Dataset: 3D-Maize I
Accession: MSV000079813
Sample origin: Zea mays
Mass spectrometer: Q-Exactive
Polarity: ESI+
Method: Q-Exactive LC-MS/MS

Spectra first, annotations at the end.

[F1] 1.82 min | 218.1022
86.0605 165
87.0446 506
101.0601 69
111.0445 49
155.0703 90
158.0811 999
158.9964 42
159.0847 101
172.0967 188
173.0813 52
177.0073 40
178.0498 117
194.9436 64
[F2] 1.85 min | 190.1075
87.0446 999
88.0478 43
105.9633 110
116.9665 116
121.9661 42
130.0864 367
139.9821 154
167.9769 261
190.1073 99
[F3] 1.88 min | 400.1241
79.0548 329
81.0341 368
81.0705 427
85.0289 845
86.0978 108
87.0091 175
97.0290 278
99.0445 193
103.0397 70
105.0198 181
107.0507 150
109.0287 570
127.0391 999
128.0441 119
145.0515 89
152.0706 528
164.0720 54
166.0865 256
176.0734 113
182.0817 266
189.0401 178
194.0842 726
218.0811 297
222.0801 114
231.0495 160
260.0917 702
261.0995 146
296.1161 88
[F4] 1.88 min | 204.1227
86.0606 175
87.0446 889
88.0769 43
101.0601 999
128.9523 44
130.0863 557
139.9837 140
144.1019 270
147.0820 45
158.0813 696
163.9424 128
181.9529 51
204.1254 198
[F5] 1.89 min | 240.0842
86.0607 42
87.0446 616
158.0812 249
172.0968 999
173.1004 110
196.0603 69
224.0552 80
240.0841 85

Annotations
F1 (218.1022): Likely formula C9H15NO5 ([M+H]+, ion C9H16NO5+).
Annotated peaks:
- 173.0813 C8H13O4+ loss of CH3NO
- 172.0967 C8H14NO3+ loss of CH2O2
- 158.0811 C7H12NO3+ loss of C2H4O2
- 155.0703 C8H11O3+ loss of CH5NO2
- 111.0445 C6H7O2+
- 101.0601 C5H9O2+
- 87.0446 C4H7O2+
- 86.0605 C4H8NO+
F2 (190.1075): Composition C8H16NO4+; not identified further. Class: Carboxylic acids and derivatives.
Annotated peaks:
- 190.1073 C8H16NO4+ precursor
- 130.0864 C6H12NO2+ loss of C2H4O2
- 87.0446 C4H7O2+
F3 (400.1241): Likely formula C17H21NO10 ([M+H]+, ion C17H22NO10+).
Annotated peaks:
- 261.0995 C14H15NO4+•
- 260.0917 C14H14NO4+
- 218.0811 C12H12NO3+
- 189.0401 C7H9O6+
- 182.0817 C9H12NO3+
- 166.0865 C9H12NO2+
- 164.0720 C9H10NO2+
- 152.0706 C8H10NO2+
- 127.0391 C6H7O3+
- 109.0287 C6H5O2+
- 103.0397 C4H7O3+
- 99.0445 C5H7O2+
- 97.0290 C5H5O2+
- 85.0289 C4H5O2+
- 81.0705 C6H9+
- 81.0341 C5H5O+
- 79.0548 C6H7+
Chance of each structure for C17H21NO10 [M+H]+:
- O=C(O)CC(=O)OCC1OC(N2C(=O)C3CC=CCC3C2=O)C(O)C(O)C1O (in silico) (0.14)
- something else (0.86)
F4 (204.1227): Composition C9H18NO4+; not identified further. Class: Carboxylic acids and derivatives.
Annotated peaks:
- 204.1254 C9H18NO4+ precursor
- 158.0813 C7H12NO3+ loss of C2H6O
- 144.1019 C7H14NO2+ loss of C2H4O2
- 130.0863 C6H12NO2+ loss of C3H6O2
- 101.0601 C5H9O2+
- 88.0769 C4H10NO+
- 87.0446 C4H7O2+
- 86.0606 C4H8NO+
F5 (240.0842): Likely formula C9H15NO5 ([M+Na]+, ion C9H15NNaO5+). Another ion of the same compound would help confirm this.
Annotated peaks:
- 240.0841 C9H15NNaO5+ precursor
- 172.0968 C8H14NO3+ loss of CHNaO2
- 158.0812 C7H12NO3+ loss of C2H3NaO2
- 87.0446 C4H7O2+
- 86.0607 C4H8NO+
